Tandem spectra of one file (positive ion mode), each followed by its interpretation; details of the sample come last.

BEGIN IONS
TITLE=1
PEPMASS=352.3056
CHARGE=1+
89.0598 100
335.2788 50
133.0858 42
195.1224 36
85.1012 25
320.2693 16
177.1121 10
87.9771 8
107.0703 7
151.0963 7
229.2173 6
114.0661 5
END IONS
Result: C18H42NO5+; most likely C18H38O5 as [M+NH4]+. No structure assigned. Class: Organooxygen compounds. Observed at 300 s.
Peaks:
335.2788: C18H39O5+ loss of NH3
195.1224: C8H19O5+ loss of C10H23N
151.0963: C6H15O4+
107.0703: C4H11O3+
85.1012: C6H13+
Ranked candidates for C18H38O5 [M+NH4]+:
2-[2-[2-(2-decoxyethoxy)ethoxy]ethoxy]ethanol, CCCCCCCCCCOCCOCCOCCOCCO 0.37
2-[2-[2-[2-(8-methylnonoxy)ethoxy]ethoxy]ethoxy]ethanol, CC(C)CCCCCCCOCCOCCOCCOCCO 0.05
not listed 0.58

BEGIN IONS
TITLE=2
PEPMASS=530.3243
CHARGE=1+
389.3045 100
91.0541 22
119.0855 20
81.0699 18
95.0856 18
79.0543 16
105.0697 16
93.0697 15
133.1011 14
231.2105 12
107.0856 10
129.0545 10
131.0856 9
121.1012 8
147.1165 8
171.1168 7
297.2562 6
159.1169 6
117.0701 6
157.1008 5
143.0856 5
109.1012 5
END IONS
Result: LPE 22:4, C27H48NO7P, [M+H]+; lysophosphatidylethanolamine by its class-specific fragments. Observed at 305 s.
Peaks:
389.3045: C25H41O3+ loss of C2H8NO4P
297.2562: C22H33+
231.2105: C17H27+
171.1168: C13H15+
159.1169: C12H15+
157.1008: C12H13+
147.1165: C11H15+
143.0856: C11H11+
133.1011: C10H13+
131.0856: C10H11+
129.0545: C6H9O3+
121.1012: C9H13+
119.0855: C9H11+
117.0701: C9H9+
109.1012: C8H13+
107.0856: C8H11+
105.0697: C8H9+
95.0856: C7H11+
93.0697: C7H9+
91.0541: C7H7+
81.0699: C6H9+
79.0543: C6H7+

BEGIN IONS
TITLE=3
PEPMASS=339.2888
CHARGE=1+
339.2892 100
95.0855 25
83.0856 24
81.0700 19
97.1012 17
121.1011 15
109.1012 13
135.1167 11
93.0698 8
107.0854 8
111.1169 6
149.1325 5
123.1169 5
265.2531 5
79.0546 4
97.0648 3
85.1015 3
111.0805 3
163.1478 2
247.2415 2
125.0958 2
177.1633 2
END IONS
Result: Composition C21H39O3+; not identified further. Class: Glycerolipids. Observed at 293 s.
Peaks:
339.2892: precursor
265.2531: C18H33O+ loss of C3H6O2
247.2415: C18H31+ loss of C3H8O3
177.1633: C13H21+ loss of C8H18O3
163.1478: C12H19+ loss of C9H20O3
149.1325: C11H17+ loss of C10H22O3
135.1167: C10H15+
125.0958: C8H13O+
123.1169: C9H15+
121.1011: C9H13+
111.1169: C8H15+
111.0805: C7H11O+
109.1012: C8H13+
107.0854: C8H11+
97.1012: C7H13+
97.0648: C6H9O+
95.0855: C7H11+
93.0698: C7H9+
85.1015: C6H13+
83.0856: C6H11+
81.0700: C6H9+
79.0546: C6H7+

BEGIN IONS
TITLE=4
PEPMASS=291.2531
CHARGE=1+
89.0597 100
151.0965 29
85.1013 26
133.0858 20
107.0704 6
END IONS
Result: C16H35O4+; most likely C16H34O4 as [M+H]+. No structure assigned. Class: Organooxygen compounds. Observed at 302 s.
Peaks:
151.0965: C6H15O4+ loss of C10H20
107.0704: C4H11O3+ loss of C12H24O
85.1013: C6H13+
Ranked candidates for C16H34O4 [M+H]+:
2-[2-(2-decoxyethoxy)ethoxy]ethanol, CCCCCCCCCCOCCOCCOCCO 0.30
2-[2-[2-(8-methylnonoxy)ethoxy]ethoxy]ethanol, CC(C)CCCCCCCOCCOCCOCCO 0.16
2-[2-[2-(7-methylnonoxy)ethoxy]ethoxy]ethanol, CCC(C)CCCCCCOCCOCCOCCO 0.06
2-[2-[2-(3-methylnonoxy)ethoxy]ethoxy]ethanol, CCCCCCC(C)CCOCCOCCOCCO 0.06
not listed 0.42

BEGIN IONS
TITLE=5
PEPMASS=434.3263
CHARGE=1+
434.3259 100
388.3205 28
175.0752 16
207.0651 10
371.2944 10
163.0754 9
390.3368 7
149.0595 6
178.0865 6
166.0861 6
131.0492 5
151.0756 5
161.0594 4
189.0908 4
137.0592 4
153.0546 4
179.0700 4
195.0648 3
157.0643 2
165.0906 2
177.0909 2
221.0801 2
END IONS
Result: Composition C26H44NO4+; not identified further. Observed at 307 s.
Peaks:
434.3259: precursor
390.3368: C25H44NO2+ loss of CO2
388.3205: C25H42NO2+ loss of CH2O2
371.2944: C25H39O2+ loss of CH5NO2
221.0801: C12H13O4+
207.0651: C11H11O4+
195.0648: C10H11O4+
189.0908: C12H13O2+
179.0700: C10H11O3+
178.0865: C10H12NO2+
177.0909: C11H13O2+
175.0752: C11H11O2+
166.0861: C9H12NO2+
165.0906: C10H13O2+
163.0754: C10H11O2+
161.0594: C10H9O2+
157.0643: C11H9O+
153.0546: C8H9O3+
151.0756: C9H11O2+
149.0595: C9H9O2+
137.0592: C8H9O2+
131.0492: C9H7O+

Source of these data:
Sample origin: Tunicata
Mass spectrometer: 6545 Q-TOF LC/MS
Preparation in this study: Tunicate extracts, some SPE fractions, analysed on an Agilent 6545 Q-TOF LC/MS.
Material: tunicate
Method: Agilent 6545 Q-TOF LC/MS
Dataset: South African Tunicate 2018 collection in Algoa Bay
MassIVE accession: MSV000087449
